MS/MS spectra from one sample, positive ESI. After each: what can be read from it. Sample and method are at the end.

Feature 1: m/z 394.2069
major [above 40% of base peak]: m/z 69.0345 [C4H5O+], 119.0695 [C5H11O3+], 155.0715 [C8H11O3+], 173.0810 [C8H13O4+]
moderate [10-40%]: m/z 87.0438 [C4H7O2+], 101.0591 [C5H9O2+], 187.0965 [C9H15O4+], 205.1072 [C9H17O5+], 259.1168 [C12H19O6+], 291.1373, 291.1524
minor [below 10%]: m/z 59.0508 [C3H7O+], 241.1080, 377.1778 [C17H29O9+ (loss of NH3)]
C17H32NO9+; most likely C17H28O9 as [M+NH4]+. No structure assigned. Class: Carboxylic acids and derivatives. Retention 4.3 min.
Candidates for C17H28O9 [M+NH4]+, with the chance of each: COC(=O)CC(C)OC(=O)CC(C)OC(=O)CC(C)OC(=O)CC(C)O (in silico) (0.18); something else (0.82)

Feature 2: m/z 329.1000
major [above 40% of base peak]: m/z 98.9846 [C2H4KO2+]
moderate [10-40%]: m/z 80.9812 [HO5+], 264.9785, 329.1014 [C13H22KO7+ (precursor)]
minor [below 10%]: m/z 73.0279 [C3H5O2+], 91.0559 [C7H7+]
C13H22KO7+; most likely C13H22O7 as [M+K]+. No structure assigned. This ion alone may not settle the call. Retention 3.7 min.

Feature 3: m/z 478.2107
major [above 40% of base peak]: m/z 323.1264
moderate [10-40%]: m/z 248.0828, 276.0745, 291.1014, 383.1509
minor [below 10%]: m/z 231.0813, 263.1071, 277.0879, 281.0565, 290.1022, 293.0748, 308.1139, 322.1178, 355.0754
No confident match or formula. Retention 3.8 min.

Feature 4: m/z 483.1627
major [above 40% of base peak]: m/z 131.0499 [C9H7O+], 483.1638 [C24H28NaO9+ (precursor)]
moderate [10-40%]: m/z 103.0553 [C8H7+], 115.0537 [C9H7+], 161.0609 [C10H9O2+], 163.0737 [C8H12NaO2+], 179.0784, 230.0545, 423.1391 [C22H24NaO7+ (loss of C2H4O2)]
minor [below 10%]: m/z 105.0718, 133.0674, 137.0605 [C8H9O2+], 163.0853, 185.0594
C24H28NaO9+; most likely C24H28O9 as [M+Na]+. No structure assigned. Retention 4.4 min.
Candidates for C24H28O9 [M+Na]+, with the chance of each: COc1cc(C(O)C(COC(C)=O)Oc2ccc(C=CCOC(C)=O)cc2OC)ccc1O (0.50); COc1cc(C(O)C(COC(C)=O)Oc2ccc(C=CCOC(C)=O)cc2)cc(OC)c1O (0.04); something else (0.46)

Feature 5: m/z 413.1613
major [above 40% of base peak]: m/z 167.0688, 289.0841, 290.0907, 321.1106 [C20H17O4+ (loss of C3H8O3)]
moderate [10-40%]: m/z 131.0505 [C9H7O+], 184.0509, 191.0703 [C11H11O3+], 199.0776 [C13H11O2+], 218.0739, 261.0935 [C18H13O2+], 277.0871 [C18H13O3+], 291.1028 [C19H15O3+], 293.1165 [C19H17O3+], 353.1386 [C21H21O5+ (loss of C2H4O2)]
The ion is C23H25O7+. Retention 4.8 min.

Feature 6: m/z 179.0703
major [above 40% of base peak]: m/z 91.0553 [C7H7+ (loss of C3H4O3)], 119.0498 [C8H7O+ (loss of C2H4O2)], 147.0454 [C9H7O2+ (loss of CH4O)]
moderate [10-40%]: m/z 65.0407, 77.0407, 79.0571, 84.9624, 89.0396 [C7H5+ (loss of C3H6O3)], 105.0706 [C8H9+ (loss of C2H2O3)], 107.0499 [C7H7O+ (loss of C3H4O2)], 118.0422, 133.0999, 136.0502, 146.0355
C10H11O3+; most likely C10H10O3 as [M+H]+. No structure assigned. Retention 3.0 min.
Candidates for C10H10O3 [M+H]+, with the chance of each: Coniferyl aldehyde, COc1cc(C=CC=O)ccc1O (0.12); 3-(3-hydroxy-4-methoxyphenyl)prop-2-enal, COc1ccc(C=CC=O)cc1O (0.08); 7-methoxy-2H-chromen-8-ol, COc1ccc2c(c1O)OCC=C2 (0.03); something else (0.77)

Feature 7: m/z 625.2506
major [above 40% of base peak]: m/z 488.1672 [C28H26NO7+]
moderate [10-40%]: m/z 121.0645 [C8H9O+], 201.0557 [C12H9O3+], 323.0936 [C19H15O5+], 460.1714 [C34H22NO+]
minor [below 10%]: m/z 221.0818 [C12H13O4+], 244.0711, 265.0873 [C17H13O3+], 297.1116, 325.1054, 364.1234, 462.1977
C36H37N2O8+; most likely C36H36N2O8 as [M+H]+. No structure assigned. Retention 3.9 min.
Candidates for C36H36N2O8 [M+H]+, with the chance of each: Cannabisin D, COc1cc(C2c3cc(O)c(OC)cc3C=C(C(=O)NCCc3ccc(O)cc3)C2C(=O)NCCc2ccc(O)cc2)ccc1O (0.10); Grossamide or its isomer, COc1cc(C2Oc3c(OC)cc(C=CC(=O)NCCc4ccc(O)cc4)cc3C2C(=O)NCCc2ccc(O)cc2)ccc1O (0.09); Heliotropamide, COc1cc(C=C2C(=O)N(CCc3ccc(O)cc3)C(c3ccc(O)c(OC)c3)C2C(=O)NCCc2ccc(O)cc2)ccc1O (0.05); COc1cc(C=C(C(=O)NCCc2ccc(O)cc2)C(=Cc2ccc(O)c(OC)c2)C(=O)NCCc2ccc(O)cc2)ccc1O (0.05); COc1cc(C2c3cc(O)c(OC)cc3C(=CC(=O)NCCc3ccc(O)cc3)C2C(=O)NCCc2ccc(O)cc2)ccc1O (0.05); something else (0.66)

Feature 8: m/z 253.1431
major [above 40% of base peak]: m/z 95.0852 [C7H11+], 141.0913 [C8H13O2+]
moderate [10-40%]: m/z 57.0327 [C3H5O+], 57.0751, 81.0712 [C6H9+], 85.0301 [C4H5O2+], 98.9850, 103.0531 [C8H7+], 105.0731, 123.0797 [C8H11O+], 165.0686 [C13H9+ (loss of CH12O4)], 189.1602, 197.1166 [C11H17O3+ (loss of C3H4O)]
minor [below 10%]: m/z 139.0375
The ion is C14H21O4+. Retention 4.9 min.

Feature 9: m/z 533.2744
major [above 40% of base peak]: m/z 85.0657 [C5H9O+], 133.1004 [C10H13+], 231.1368 [C15H19O2+], 249.1498 [C15H21O3+]
moderate [10-40%]: m/z 105.0686 [C8H9+], 131.0797, 137.0577, 171.1191, 203.1473, 213.1250, 247.1351 [C15H19O3+], 307.0958, 321.1134, 339.1184
The ion is C29H41O9+. Class: Prenol lipids. Retention 4.9 min.
Candidates for C29H40O9 [M+H]+, with the chance of each: Roridin A, CC1=CC2OC3CC4OC(=O)C=CC=CC(C(C)O)OCCC(C)C(O)C(=O)OCC2(CC1)C4(C)C31CO1 (0.33); COCC1C=CC=CC(=O)OC2CC3OC4C=C(C)CCC4(COC(=O)C(O)C(C)CCO1)C2(C)C31CO1 (0.09); Miotoxin D, CC1=CC2OC3CC4OC(=O)C=CC=CC(C(C)O)OCC(O)C(C)CC(=O)OCC2(CC1)C4(C)C31CO1 (0.07); something else (0.51)

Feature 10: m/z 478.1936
major [above 40% of base peak]: m/z 85.0299 [C4H5O2+], 137.0590 [C8H9O2+]
moderate [10-40%]: m/z 97.0295 [C5H5O2+], 127.0391 [C6H7O3+], 145.0500 [C6H9O4+], 163.0605 [C6H11O5+], 325.1087
minor [below 10%]: m/z 81.0347 [C5H5O+], 91.0441, 91.0542 [C7H7+], 98.9741, 109.0280 [C6H5O2+], 289.0833
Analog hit: a known compound | C=CCc1ccc(OC2OC(COC3OC(CO)C(O)C(O)C3O)C(O)C(O)C2O)c(O)c1 | [M+NH4]+ | delta -14.0157 | -CH2. 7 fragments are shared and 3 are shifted. So [M+NH4]+ of C20H28O12. Most simply one CH2 fewer (demethylated form or lower homolog), position undetermined. The formula is firmer than the structure. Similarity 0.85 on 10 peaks. Retention 2.4 min.

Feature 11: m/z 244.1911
major [above 40% of base peak]: m/z 55.0555 [C4H7+], 79.0550 [C6H7+], 81.0710 [C6H9+], 83.0850 [C6H11+], 93.0711 [C7H9+], 95.0848 [C7H11+], 97.0645 [C6H9O+], 163.1488 [C12H19+ (loss of CH7NO3)], 180.1738 [C12H22N+ (loss of CH2O2 + H2O)], 208.1667, 226.1806 [C13H24NO2+ (loss of H2O)]
moderate [10-40%]: m/z 69.0714 [C5H9+], 97.1006 [C7H13+], 107.0853 [C8H11+]
C13H26NO3+; most likely C13H25NO3 as [M+H]+. No structure assigned. Class: Fatty Acyls. Retention 4.9 min.
Candidates for C13H25NO3 [M+H]+, with the chance of each: 13-amino-13-oxotridecanoic acid, NC(=O)CCCCCCCCCCCC(=O)O (in silico) (0.21); something else (0.79)

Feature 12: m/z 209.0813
major [above 40% of base peak]: m/z 77.0387 [C6H5+], 89.0395 [C7H5+], 91.0547 [C7H7+], 177.0551 [C10H9O3+ (loss of CH4O)]
moderate [10-40%]: m/z 78.0474, 103.0546 [C8H7+], 121.0672, 131.0506 [C9H7O+ (loss of C2H6O3)], 133.0278 [C8H5O2+ (loss of C3H8O2)], 134.0359, 145.0304, 147.0441 [C9H7O2+ (loss of C2H6O2)], 149.0629, 191.0702 [C11H11O3+ (loss of H2O)]
Formula C11H12O4, ion [M+H]+. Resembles Sinapaldehyde (COc1cc(C=CC=O)cc(OC)c1O) but not peak for peak; possibly an isomer. Compound class: Benzenoids / Phenols. Retention 3.0 min.

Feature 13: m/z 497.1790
major [above 40% of base peak]: m/z 161.0590, 193.0870 [C11H13O3+]
moderate [10-40%]: m/z 131.0484, 133.0662 [C9H9O+], 163.0739 [C8H12NaO2+], 291.1051, 497.1734 [C25H30NaO9+ (precursor)]
minor [below 10%]: m/z 103.0549 [C8H7+], 105.0703 [C8H9+], 199.0833 [C6H15O7+], 275.0940 [C15H15O5+]
C25H30NaO9+; most likely C25H30O9 as [M+Na]+. No structure assigned. Retention 5.0 min.
Candidates for C25H30O9 [M+Na]+, with the chance of each: COc1cc(C(OC)C(COC(C)=O)Oc2ccc(C=CCOC(C)=O)cc2OC)ccc1O (in silico) (0.06); COCC=Cc1ccc(OC(COC(C)=O)C(OC(C)=O)c2ccc(O)c(OC)c2)c(OC)c1 (in silico) (0.03); COc1ccc(C(OC(C)=O)C(COC(C)=O)Oc2ccc(C(C)OC(C)=O)cc2)cc1OC (0.03); something else (0.88)

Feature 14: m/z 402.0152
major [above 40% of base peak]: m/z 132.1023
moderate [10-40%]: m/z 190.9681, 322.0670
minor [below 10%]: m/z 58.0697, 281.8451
No confident match or formula. Retention 2.6 min.

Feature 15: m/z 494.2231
major [above 40% of base peak]: m/z 165.0908 [C10H13O2+]
moderate [10-40%]: m/z 137.0595 [C8H9O2+], 183.1016 [C10H15O3+]
minor [below 10%]: m/z 73.0297 [C3H5O2+], 85.0293 [C4H5O2+], 97.0283 [C5H5O2+], 115.0394 [C5H7O3+], 127.0402 [C6H7O3+], 195.1026 [C11H15O3+], 261.1141 [C15H17O4+], 273.1135, 291.1274, 295.1011 [C11H19O9+], 345.1510
C21H36NO12+; most likely C21H32O12 as [M+NH4]+. No structure assigned. Retention 3.2 min.

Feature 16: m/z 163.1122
major [above 40% of base peak]: m/z 77.0390 [C6H5+ (loss of C5H10O)], 107.0486 [C7H7O+ (loss of C4H8)]
moderate [10-40%]: m/z 79.0540 [C6H7+ (loss of C5H8O)]
minor [below 10%]: m/z 91.0534 [C7H7+ (loss of C4H8O)], 115.0502, 135.0796 [C9H11O+ (loss of C2H4)]
The ion is C11H15O+. Retention 4.8 min.

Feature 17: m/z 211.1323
major [above 40% of base peak]: m/z 79.0554 [C6H7+], 81.0705 [C6H9+], 91.0553 [C7H7+], 109.0652 [C7H9O+], 123.1177 [C9H15+ (loss of C3H4O3)]
moderate [10-40%]: m/z 41.0430, 43.0217, 77.0394 [C6H5+], 79.0646, 109.0996, 117.0729
minor [below 10%]: m/z 55.0549 [C4H7+], 65.0378 [C5H5+]
C12H19O3+; most likely C12H18O3 as [M+H]+. No structure assigned. Class: Prenol lipids. Retention 2.9 min.
Candidates for C12H18O3 [M+H]+, with the chance of each: COC(=O)C12CCC(C)(C(=O)C1)C2(C)C (0.08); CC(=O)OC1C(=O)C(C)=CCC1C(C)C (in silico) (0.05); (4,7,7-trimethyl-3-oxo-1-bicyclo[2.2.1]heptanyl) acetate, CC(=O)OC12CCC(C)(C(=O)C1)C2(C)C (0.03); something else (0.84)

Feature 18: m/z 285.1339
major [above 40% of base peak]: m/z 69.0350 [C4H5O+], 83.0503 [C5H7O+], 85.0291 [C4H5O2+], 91.0550 [C7H7+], 93.0689 [C7H9+], 121.0635 [C8H9O+], 285.1313 [C14H21O6+ (precursor)]
moderate [10-40%]: m/z 57.0357, 71.0500 [C4H7O+], 77.0409, 103.0389 [C4H7O3+], 111.0450 [C6H7O2+], 129.0527, 147.0641 [C6H11O4+]
C14H21O6+; most likely C14H20O6 as [M+H]+. No structure assigned. Retention 2.9 min.
Candidates for C14H20O6 [M+H]+, with the chance of each: Cc1ccc(C2OCC(O)C(C(O)C(O)CO)O2)cc1 (0.11); Cc1ccc(C2OC(CO)C(O)C(C(O)CO)O2)cc1 (0.09); OCC(O)C1OCc2ccccc2COC1C(O)CO (0.06); something else (0.74)

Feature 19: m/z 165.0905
major [above 40% of base peak]: m/z 91.0553 [C7H7+ (loss of C3H6O2)], 137.0598 [C8H9O2+ (loss of C2H4)]
moderate [10-40%]: m/z 65.0408, 67.0528 [C5H7+ (loss of C5H6O2)], 77.0393 [C6H5+ (loss of C4H8O2)], 79.0545 [C6H7+ (loss of C4H6O2)], 84.9613, 103.0519, 109.0653 [C7H9O+ (loss of C3H4O)], 117.0684, 119.0491 [C8H7O+ (loss of C2H6O)], 119.0838, 128.0609, 146.9664
The ion is C10H13O2+. Retention 3.3 min.

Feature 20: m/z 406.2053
major [above 40% of base peak]: m/z 125.0595 [C7H9O2+], 167.1081 [C10H15O2+], 209.1189 [C12H17O3+]
moderate [10-40%]: m/z 43.0200, 80.0504, 139.1115 [C9H15O+], 149.0979 [C10H13O+], 167.0690 [C9H11O3+], 207.0333, 256.1078
minor [below 10%]: m/z 95.0846 [C7H11+], 121.1025 [C9H13+], 217.0478 [C12H9O4+], 227.1344
The ion is C18H32NO9+. Retention 3.3 min.

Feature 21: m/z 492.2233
major [above 40% of base peak]: m/z 161.0590 [C10H9O2+], 193.0851 [C11H13O3+]
moderate [10-40%]: m/z 133.0651 [C9H9O+], 163.0763 [C10H11O2+], 179.0704 [C10H11O3+], 199.0739 [C13H11O2+], 291.1035, 323.1298, 351.1190, 383.1490 [C22H23O6+]
minor [below 10%]: m/z 105.0697 [C8H9+], 131.0493 [C9H7O+], 137.0591 [C8H9O2+], 259.0963 [C15H15O4+]
C25H34NO9+; most likely C25H30O9 as [M+NH4]+. No structure assigned. Class: Phenols. Retention 5.0 min.
Candidates for C25H30O9 [M+NH4]+, with the chance of each: COCC=Cc1ccc(OC(COC(C)=O)C(OC(C)=O)c2ccc(O)c(OC)c2)c(OC)c1 (in silico) (0.09); COc1cc(C(OC)C(COC(C)=O)Oc2ccc(C=CCOC(C)=O)cc2OC)ccc1O (in silico) (0.08); something else (0.83)

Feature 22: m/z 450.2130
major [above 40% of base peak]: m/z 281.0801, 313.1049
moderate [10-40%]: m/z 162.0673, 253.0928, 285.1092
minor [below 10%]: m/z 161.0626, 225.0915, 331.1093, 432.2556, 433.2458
Not annotated. Retention 4.8 min.

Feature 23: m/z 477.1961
major [above 40% of base peak]: m/z 165.0902 [C10H13O2+]
moderate [10-40%]: m/z 137.0596 [C8H9O2+], 183.0996
minor [below 10%]: m/z 85.0283 [C4H5O2+], 97.0287 [C5H5O2+], 115.0392 [C5H7O3+], 133.0523, 145.0494 [C6H9O4+], 147.0799 [C10H11O+], 177.0933, 185.0989, 195.0986, 261.1122 [C15H17O4+], 291.1261
C21H33O12+; most likely C21H32O12 as [M+H]+. No structure assigned. Retention 3.2 min.

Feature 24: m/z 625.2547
major [above 40% of base peak]: m/z 325.1055, 351.0877 [C20H15O6+], 462.1880, 625.2499 [C36H37N2O8+ (precursor)]
moderate [10-40%]: m/z 121.0657 [C8H9O+], 221.0884, 293.0817 [C18H13O4+], 307.0986 [C19H15O4+], 323.0882
minor [below 10%]: m/z 201.0493 [C7H9N2O5+], 233.0604 [C16H9O2+], 237.0882 [C11H13N2O4+], 292.0767, 488.1754
Grossamide or its isomer, COc1cc(C2Oc3c(OC)cc(C=CC(=O)NCCc4ccc(O)cc4)cc3C2C(=O)NCCc2ccc(O)cc2)ccc1O or a close isomer (C36H36N2O8, [M+H]+). Retention 4.3 min.
Candidates for C36H36N2O8 [M+H]+, with the chance of each: Grossamide or its isomer, COc1cc(C2Oc3c(OC)cc(C=CC(=O)NCCc4ccc(O)cc4)cc3C2C(=O)NCCc2ccc(O)cc2)ccc1O (0.49); COc1cc(C=C(Oc2ccc(C=CC(=O)NCCc3ccc(O)cc3)cc2OC)C(=O)NCCc2ccc(O)cc2)ccc1O (0.03); something else (0.48)

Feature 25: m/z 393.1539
major [above 40% of base peak]: m/z 151.0384 [C8H7O3+], 179.0704 [C10H11O3+], 197.0815 [C10H13O4+]
moderate [10-40%]: m/z 125.0588 [C7H9O2+]
minor [below 10%]: m/z 73.0312, 93.0334 [C6H5O+], 147.0460, 149.0620, 151.0720
The ion is C20H25O8+. Retention 2.4 min.

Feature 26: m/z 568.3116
major [above 40% of base peak]: m/z 85.0661 [C5H9O+], 249.1484 [C15H21O3+], 267.1588 [C15H23O4+]
moderate [10-40%]: m/z 131.0701 [C6H11O3+], 137.0589 [C8H9O2+], 155.0701 [C8H11O3+], 159.1152, 161.0973 [C11H13O+], 163.1122 [C11H15O+], 185.1341 [C14H17+], 213.1304, 231.1419, 239.1297 [C13H19O4+], 568.3149 [C29H46NO10+ (precursor)]
C29H46NO10+; most likely C29H42O10 as [M+NH4]+. No structure assigned. Retention 4.0 min.
Candidates for C29H42O10 [M+NH4]+, with the chance of each: CC1CC(=O)OCC23CC(O)C(C)CC2OC2CC(OC(=O)C=CC=CC(C(C)O)OC(O)C1)C3(C)C21CO1 (0.13); CC(O)C1C=CC=CC(=O)OC2CC3OC4CC(C)C(O)CC4(COC(=O)C(O)C(C)CCO1)C2(C)C31CO1 (0.09); something else (0.78)

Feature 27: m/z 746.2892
major [above 40% of base peak]: m/z 177.0556 [C10H9O3+], 291.1017 [C19H15O3+], 323.1254 [C20H19O4+], 517.1871 [C30H29O8+]
moderate [10-40%]: m/z 357.1295 [C27H17O+], 369.1219
minor [below 10%]: m/z 80.0503, 137.0583, 149.0646, 177.0756 [C7H13O5+], 305.1109, 429.1486 [C30H21O3+], 487.1751 [C29H27O7+]
C40H44NO13+; most likely C40H40O13 as [M+NH4]+. No structure assigned. Retention 4.4 min.
Candidates for C40H40O13 [M+NH4]+, with the chance of each: COc1cc(C=CC(=O)OCCC(O)c2cc(OC)c3c(c2)C(COC(=O)C=Cc2ccc(O)c(OC)c2)C(c2ccc(O)c(OC)c2)O3)ccc1O (in silico) (0.10); something else (0.90)

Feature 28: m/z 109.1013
major [above 40% of base peak]: m/z 41.0427, 65.0402 [C5H5+ (loss of C3H8)], 67.0559 [C5H7+ (loss of C3H6)], 77.0400, 79.0554 [C6H7+ (loss of C2H6)], 81.0711 [C6H9+ (loss of C2H4)], 109.1028 [C8H13+ (precursor)]
moderate [10-40%]: m/z 50.0181, 51.0262, 53.0420, 55.0558 [C4H7+ (loss of C4H6)], 69.0692 [C5H9+ (loss of C3H4)], 107.0846
minor [below 10%]: m/z 80.0631
The ion is C8H13+. Retention 3.3 min.

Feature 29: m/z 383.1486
major [above 40% of base peak]: m/z 137.0584 [C8H9O2+], 231.0806 [C17H11O+], 259.0773, 291.1019 [C19H15O3+ (loss of C3H8O3)]
moderate [10-40%]: m/z 161.0611 [C10H9O2+], 199.0768 [C13H11O2+], 202.0807, 203.0831, 248.0832, 260.0846, 263.1067 [C18H15O2+], 276.0764, 292.1122, 323.1284 [C20H19O4+ (loss of C2H4O2)]
The ion is C22H23O6+. Retention 5.0 min.

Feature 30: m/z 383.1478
major [above 40% of base peak]: m/z 291.1028 [C19H15O3+ (loss of C3H8O3)], 323.1291 [C20H19O4+ (loss of C2H4O2)]
moderate [10-40%]: m/z 137.0608 [C8H9O2+], 199.0786, 202.0811, 203.0887, 231.0805 [C17H11O+], 232.0951, 248.0882, 259.0771, 260.0863, 263.1070 [C18H15O2+], 276.0832, 293.0975 [C22H13O+ (loss of H10O5)]
The ion is C22H23O6+. Retention 4.1 min.

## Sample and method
Source given for the study: unidentified soil organisms
MS platform: TripleTOF 5600
Study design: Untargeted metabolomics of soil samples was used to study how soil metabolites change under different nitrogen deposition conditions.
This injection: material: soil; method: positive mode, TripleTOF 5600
Title: Nitrogen deposition soil samples
